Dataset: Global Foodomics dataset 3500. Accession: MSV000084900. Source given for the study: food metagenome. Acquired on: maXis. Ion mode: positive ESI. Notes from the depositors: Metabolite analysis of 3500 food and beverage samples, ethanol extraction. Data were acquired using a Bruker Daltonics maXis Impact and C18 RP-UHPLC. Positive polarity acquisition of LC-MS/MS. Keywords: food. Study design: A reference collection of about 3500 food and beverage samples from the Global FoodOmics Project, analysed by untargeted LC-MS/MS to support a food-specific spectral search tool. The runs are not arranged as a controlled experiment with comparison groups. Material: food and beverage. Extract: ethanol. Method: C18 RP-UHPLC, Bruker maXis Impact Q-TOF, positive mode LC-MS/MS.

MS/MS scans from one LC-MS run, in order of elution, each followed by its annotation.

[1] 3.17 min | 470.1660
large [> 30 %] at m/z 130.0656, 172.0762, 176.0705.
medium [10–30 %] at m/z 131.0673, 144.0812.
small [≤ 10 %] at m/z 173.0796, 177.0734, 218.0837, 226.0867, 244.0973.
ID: Ion C21H28NO11+, likely [M+H]+ of C21H27NO11; structure open.
Candidates for C21H27NO11 [M+H]+, with the chance of each: O=C(Cc1cn(C2OC(CO)C(O)C2O)c2ccccc12)OCC1OC(O)C(O)C(O)C1O (in silico) 0.09; O=C(O)Cc1cn(C2OCC(O)C(O)C2OC2OC(CO)C(O)C(O)C2O)c2ccccc12 0.04; O=C(Cc1cn(C2OC(CO)C(O)C2O)c2ccccc12)OC1OC(CO)C(O)C(O)C1O (in silico) 0.03; other 0.84
Peaks: 130.0656 C9H8N+; 144.0812 C10H10N+; 172.0762 C11H10NO+; 176.0705 C10H10NO2+; 226.0867 C14H12NO2+; 244.0973 C14H14NO3+

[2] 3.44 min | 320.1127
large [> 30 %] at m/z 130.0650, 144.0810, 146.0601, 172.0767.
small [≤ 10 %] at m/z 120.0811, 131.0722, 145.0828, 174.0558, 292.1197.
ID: Ion formula C16H18NO6+; adduct and structure open.
Peaks: 120.0811 C8H10N+; 130.0650 C9H8N+ (C7H10O6 lost); 144.0810 C10H10N+ (C6H8O6 lost); 146.0601 C9H8NO+ (C7H10O5 lost); 172.0767 C11H10NO+ (C5H8O5 lost); 174.0558 C10H8NO2+ (C6H10O4 lost)

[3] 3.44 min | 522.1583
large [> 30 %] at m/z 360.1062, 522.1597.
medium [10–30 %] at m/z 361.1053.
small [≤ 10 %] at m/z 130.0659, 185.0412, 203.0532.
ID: Ion C22H29NNaO12+, likely [M+Na]+ of C22H29NO12; structure open. Class: Indoles and derivatives.
Candidates for C22H29NO12 [M+Na]+, with the chance of each: O=C(Cc1c[nH]c2ccccc12)OC1C(O)C(O)C(O)C(OC2OC(CO)C(O)C(O)C2O)C1O 0.08; O=C(Cc1c[nH]c2ccccc12)OC1C(OC2(CO)OC(CO)C(O)C2O)OC(CO)C(O)C1O (in silico) 0.05; O=C(Cc1c[nH]c2ccccc12)OCC1OC(OC2(CO)OC(CO)C(O)C2O)C(O)C(O)C1O 0.05; other 0.82
Peaks: 130.0659 C9H8N+; 185.0412 C6H10NaO5+; 203.0532 C6H12NaO6+; 360.1062 C16H19NNaO7+ (C6H10O5 lost); 522.1597 C22H29NNaO12+ (precursor)

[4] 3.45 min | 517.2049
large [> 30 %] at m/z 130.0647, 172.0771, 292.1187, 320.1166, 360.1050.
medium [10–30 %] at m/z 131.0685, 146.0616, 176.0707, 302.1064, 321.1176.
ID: Ion C22H33N2O12+, likely [M+NH4]+ of C22H29NO12; structure open.
Peaks: 130.0647 C9H8N+; 176.0707 C10H10NO2+; 292.1187 C15H18NO5+; 320.1166 C19H16N2O3+•; 360.1050 C15H20O10+•

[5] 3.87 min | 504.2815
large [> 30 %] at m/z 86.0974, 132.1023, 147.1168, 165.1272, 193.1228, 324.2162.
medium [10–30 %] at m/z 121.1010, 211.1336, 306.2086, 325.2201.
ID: Ion C24H42NO10+, likely [M+H]+ of C24H41NO10; structure open.
Peaks: 86.0974 C5H12N+; 121.1010 C9H13+; 132.1023 C6H14NO2+; 147.1168 C11H15+; 165.1272 C11H17O+; 193.1228 C12H17O2+; 211.1336 C12H19O3+; 324.2162 C18H30NO4+ (C6H12O6 lost)

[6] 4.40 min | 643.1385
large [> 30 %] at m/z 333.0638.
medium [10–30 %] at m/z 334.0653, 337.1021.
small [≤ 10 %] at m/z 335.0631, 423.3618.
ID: Ion formula C24H28N8NaO8S2+; adduct and structure open.

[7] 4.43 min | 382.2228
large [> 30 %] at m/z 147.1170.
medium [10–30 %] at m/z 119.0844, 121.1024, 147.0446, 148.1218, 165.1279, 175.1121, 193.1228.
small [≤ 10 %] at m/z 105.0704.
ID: Ion formula C20H32NO6+; adduct and structure open.
Peaks: 105.0704 C8H9+; 147.0446 C9H7O2+; 147.1170 C11H15+; 165.1279 C11H17O+; 175.1121 C12H15O+; 193.1228 C12H17O2+ (C8H15NO4 lost)

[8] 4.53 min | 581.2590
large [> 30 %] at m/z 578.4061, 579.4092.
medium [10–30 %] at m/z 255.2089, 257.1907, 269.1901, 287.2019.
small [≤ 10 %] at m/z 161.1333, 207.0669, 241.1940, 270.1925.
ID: Not annotated.

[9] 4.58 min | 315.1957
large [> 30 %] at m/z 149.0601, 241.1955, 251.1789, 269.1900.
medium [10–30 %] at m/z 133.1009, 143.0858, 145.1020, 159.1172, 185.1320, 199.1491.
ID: Ion formula C20H27O3+; adduct and structure open.
Peaks: 133.1009 C10H13+ (C10H14O3 lost); 143.0858 C11H11+ (C9H16O3 lost); 145.1020 C11H13+ (C9H14O3 lost); 149.0601 C9H9O2+ (C11H18O lost); 159.1172 C12H15+ (C8H12O3 lost); 185.1320 C14H17+ (C6H10O3 lost); 199.1491 C15H19+ (C5H8O3 lost); 241.1955 C18H25+ (C2H2O3 lost); 251.1789 C19H23+ (CH2O2 + H2O lost); 269.1900 C19H25O+ (CH2O2 lost)

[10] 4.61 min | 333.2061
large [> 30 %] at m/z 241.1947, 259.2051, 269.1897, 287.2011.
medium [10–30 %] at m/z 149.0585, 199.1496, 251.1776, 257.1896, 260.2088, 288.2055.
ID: Ion C20H29O4+, likely [M+H]+ of C20H28O4; structure open. Class: Prenol lipids.
Peaks: 241.1947 C18H25+ (C2H4O4 lost); 257.1896 C18H25O+ (C2H4O3 lost); 259.2051 C18H27O+ (C2H2O3 lost); 269.1897 C19H25O+ (CH2O2 + H2O lost); 287.2011 C19H27O2+ (CH2O2 lost)

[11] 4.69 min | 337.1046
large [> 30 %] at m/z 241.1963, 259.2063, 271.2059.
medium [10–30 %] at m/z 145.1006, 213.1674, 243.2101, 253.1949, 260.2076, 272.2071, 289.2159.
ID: Not annotated.

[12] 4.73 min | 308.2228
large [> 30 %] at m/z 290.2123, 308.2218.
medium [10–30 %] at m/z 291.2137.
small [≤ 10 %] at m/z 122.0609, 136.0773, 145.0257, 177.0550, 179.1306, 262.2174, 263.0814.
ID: Ion C18H30NO3+, likely [M+H]+ of C18H29NO3; structure open.
Peaks: 122.0609 C7H8NO+ (C11H22O2 lost); 179.1306 C11H17NO+•; 262.2174 C17H28NO+ (CH2O2 lost); 290.2123 C18H28NO2+ (H2O lost); 308.2218 C18H30NO3+ (precursor)
